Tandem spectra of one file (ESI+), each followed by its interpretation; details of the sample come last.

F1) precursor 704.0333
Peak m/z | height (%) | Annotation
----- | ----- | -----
203.067 | 11 | 
274.972 | 13 | 
356.070 | 13 | 
416.963 | 11 | 
479.043 | 10 | 
482.333 | 14 | 
526.913 | 11 | 
540.060 | 13 | 
570.998 | 13 | 
587.875 | 12 | 
644.008 | 100 | C16H17ClF2N3O20+
645.023 | 26 | C17H20ClF2N2O20+
648.797 | 11 | 
652.482 | 13 | 
Best formula C18H20ClF2N3O22 as [M+H]+; not identified further. tR 371 s.

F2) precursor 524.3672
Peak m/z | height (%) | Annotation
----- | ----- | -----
104.106 | 16 | C5H14NO+
124.998 | 9 | C2H6O4P+
184.073 | 74 | C5H15NO4P+
185.081 | 4 | 
258.108 | 5 | C8H21NO6P+
506.354 | 3 | C26H53NO6P+
507.368 | 4 | 
522.589 | 3 | 
524.370 | 100 | precursor
Tentative: LPC 18:0 (C26H54NO7P, [M+H]+). (lysophosphatidylcholine). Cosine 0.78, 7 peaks. tR 607 s.

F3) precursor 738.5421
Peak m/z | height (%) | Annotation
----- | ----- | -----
127.050 | 3 | C3H12O3P+
137.133 | 3 | C10H17+
150.127 | 8 | C10H16N+
158.967 | 3 | CH4O7P+
184.072 | 12 | C5H15NO4P+
185.041 | 3 | 
217.112 | 3 | 
218.104 | 3 | 
532.912 | 3 | 
561.499 | 5 | 
735.510 | 4 | 
735.588 | 4 | 
736.569 | 5 | 
738.551 | 100 | 
Level 3: PC O-34:5 | C42H76NO7P | [M+H]+. tR 830 s.

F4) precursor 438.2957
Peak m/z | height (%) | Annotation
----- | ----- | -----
155.010 | 6 | C3H8O5P+
198.053 | 2 | 
266.284 | 43 | C18H36N+
267.286 | 8 | 
284.295 | 16 | C18H38NO+
285.297 | 5 | 
364.262 | 3 | C18H39NO4P+
395.255 | 3 | 
420.286 | 10 | C21H43NO5P+
421.288 | 2 | 
438.298 | 100 | precursor
[M+H]+ of C21H44NO6P. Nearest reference: LPE O-16:1; the fit is partial. Double-bond position and branching are not determined. Class: ether lysophosphatidylethanolamine. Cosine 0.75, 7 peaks. tR 562 s.

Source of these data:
Species: Fusobacterium periodonticum
Acquired on: maXis
Sample: material: biofilm extract
Study: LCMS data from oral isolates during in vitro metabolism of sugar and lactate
